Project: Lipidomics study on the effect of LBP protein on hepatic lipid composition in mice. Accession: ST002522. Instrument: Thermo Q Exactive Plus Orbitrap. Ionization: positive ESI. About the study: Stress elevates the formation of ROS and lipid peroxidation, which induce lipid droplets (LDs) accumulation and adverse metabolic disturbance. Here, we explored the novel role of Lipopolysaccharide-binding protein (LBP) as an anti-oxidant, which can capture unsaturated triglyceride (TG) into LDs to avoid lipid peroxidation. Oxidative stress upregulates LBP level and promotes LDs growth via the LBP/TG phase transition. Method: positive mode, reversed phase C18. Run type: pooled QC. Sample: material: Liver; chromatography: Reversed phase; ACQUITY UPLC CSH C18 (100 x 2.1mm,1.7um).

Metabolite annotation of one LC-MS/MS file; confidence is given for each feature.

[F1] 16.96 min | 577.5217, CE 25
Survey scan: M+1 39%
81.0709 (12) = C6H9+ / 83.0865 (12) = C6H11+ / 85.1022 (7) = C6H13+ / 93.0708 (2) = C7H9+ / 95.0865 (18) = C7H11+ / 97.1021 (9) = C7H13+ / 107.0866 (2) = C8H11+ / 109.1020 (11) = C8H13+ / 111.1178 (4) = C8H15+ / 121.1020 (6) = C9H13+ / 123.1177 (5) = C9H15+ / 125.1337 (1) = C9H17+ / 135.1176 (6) = C10H15+ / 137.1332 (3) = C10H17+ / 149.1331 (3) = C11H17+ / 151.1489 (2) = C11H19+ / 163.1491 (1) = C12H19+ / 165.1647 (2) = C12H21+ / 239.2381 (7) = C16H31O+ / 247.2433 (3) = C18H31+ / 265.2537 (9) / 577.5214 (100) = C37H69O4+ precursor
Which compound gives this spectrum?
The ion is C37H69O4+.

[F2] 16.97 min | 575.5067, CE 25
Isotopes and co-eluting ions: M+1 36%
79.0552 (2) = C6H7+ / 81.0708 (17) = C6H9+ / 83.0865 (10) = C6H11+ / 85.1022 (5) = C6H13+ / 93.0708 (3) = C7H9+ / 95.0865 (20) = C7H11+ / 97.1021 (7) = C7H13+ / 107.0864 (3) = C8H11+ / 109.1020 (12) = C8H13+ / 111.1176 (2) = C8H15+ / 121.1020 (6) = C9H13+ / 123.1176 (8) = C9H15+ / 135.1175 (6) = C10H15+ / 137.1331 (4) = C10H17+ / 149.1332 (3) = C11H17+ / 163.1489 (2) = C12H19+ / 239.2382 (5) = C16H31O+ / 245.2272 (2) / 263.2382 (6) = C18H31O+ / 265.2536 (2) / 313.2748 (2) / 575.5054 (100) = C37H67O4+ precursor
What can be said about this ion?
The ion is C37H67O4+.

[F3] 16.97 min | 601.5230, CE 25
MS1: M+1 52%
79.0553 (3) = C6H7+ / 81.0709 (16) = C6H9+ / 83.0865 (8) = C6H11+ / 93.0708 (6) = C7H9+ / 95.0865 (18) = C7H11+ / 97.1021 (7) = C7H13+ / 107.0864 (5) = C8H11+ / 109.1021 (11) = C8H13+ / 111.1177 (3) = C8H15+ / 121.1020 (8) = C9H13+ / 123.1176 (7) = C9H15+ / 133.1019 (2) = C10H13+ / 135.1176 (7) = C10H15+ / 137.1333 (3) = C10H17+ / 149.1334 (4) = C11H17+ / 163.1489 (3) = C12H19+ / 247.2431 (2) / 263.2382 (6) = C18H31O+ / 265.2539 (5) = C18H33O+ / 313.2748 (10) / 545.4952 (3) = C36H65O3+ (C3H4O lost) / 601.5215 (100) = C39H69O4+ precursor
Identity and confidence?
C39H69O4+; most likely C39H70O5 as [M+H-H2O]+. No structure assigned.

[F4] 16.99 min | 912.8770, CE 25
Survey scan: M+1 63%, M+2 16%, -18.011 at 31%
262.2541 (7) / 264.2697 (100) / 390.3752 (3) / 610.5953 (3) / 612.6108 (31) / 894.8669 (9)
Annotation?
Not annotated.

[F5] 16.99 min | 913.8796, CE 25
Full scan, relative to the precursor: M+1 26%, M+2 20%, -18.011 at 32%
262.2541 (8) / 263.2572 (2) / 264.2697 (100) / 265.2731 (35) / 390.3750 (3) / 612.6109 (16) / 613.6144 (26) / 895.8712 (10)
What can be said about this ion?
No confident match or formula.

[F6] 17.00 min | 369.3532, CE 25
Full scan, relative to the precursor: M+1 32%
81.0709 (7) = C6H9+ / 95.0866 (8) = C7H11+ / 97.1021 (4) = C7H13+ / 109.1022 (10) = C8H13+ / 111.1177 (4) = C8H15+ / 121.1020 (4) = C9H13+ / 123.1178 (5) = C9H15+ / 135.1176 (14) = C10H15+ / 147.1177 (18) = C11H15+ / 149.1334 (9) = C11H17+ / 161.1334 (24) = C12H17+ / 163.1493 (6) = C12H19+ / 175.1489 (11) = C13H19+ (C14H26 lost) / 189.1652 (6) = C14H21+ (C13H24 lost) / 203.1804 (5) = C15H23+ (C12H22 lost) / 215.1802 (7) / 233.2277 (5) = C17H29+ (C10H16 lost) / 243.2119 (7) = C18H27+ (C9H18 lost) / 257.2280 (6) = C19H29+ (C8H16 lost) / 259.2429 (5) / 287.2744 (4) / 369.3532 (100) = C27H45+ precursor
Best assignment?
The ion is C27H45+.

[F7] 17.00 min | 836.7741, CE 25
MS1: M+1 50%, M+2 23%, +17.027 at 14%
81.0710 (7) = C6H9+ / 83.0867 (6) = C6H11+ / 85.1022 (4) = C6H13+ / 95.0865 (11) = C7H11+ / 97.1024 (5) = C7H13+ / 109.1021 (7) = C8H13+ / 111.1179 (2) / 121.1020 (3) / 123.1178 (4) = C9H15+ / 135.1177 (4) / 137.1329 (3) / 239.2378 (7) / 251.2375 (2) / 265.2530 (2) / 313.2752 (5) = C19H37O3+ / 537.4904 (29) = C34H65O4+ / 549.4908 (11) = C35H65O4+ / 551.5060 (37) = C35H67O4+ / 563.5059 (100) = C36H67O4+ / 565.5212 (12) / 577.5219 (31) = C37H69O4+ / 591.5398 (3)
Which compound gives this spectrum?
[M+NH4]+ of TG 49:1, C52H98O6 (rule-based lipid annotation).

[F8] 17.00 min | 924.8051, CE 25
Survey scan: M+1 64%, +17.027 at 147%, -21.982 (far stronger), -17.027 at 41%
81.0709 (36) = C6H9+ / 83.0866 (19) = C6H11+ / 91.0553 (14) = C7H7+ / 93.0708 (16) = C7H9+ / 95.0865 (43) = C7H11+ / 97.1022 (16) = C7H13+ / 109.1021 (27) = C8H13+ / 121.1021 (21) = C9H13+ / 131.0862 (14) = C10H11+ / 135.1175 (16) = C10H15+ / 203.1802 (15) = C15H23+ / 265.2534 (14) / 339.2914 (24) = C21H39O3+ / 575.5076 (17) = C37H67O4+ / 577.5216 (100) = C37H69O4+ / 578.5239 (14) / 579.5353 (42) / 601.5219 (16) = C39H69O4+ / 603.5374 (59) = C39H71O4+ / 625.5223 (65) = C41H69O4+ / 627.5366 (22) / 651.5378 (50) = C43H71O4+
Annotation?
C59H106NO6+; most likely C59H102O6 as [M+NH4]+. No structure assigned. Class: Glycerolipids.
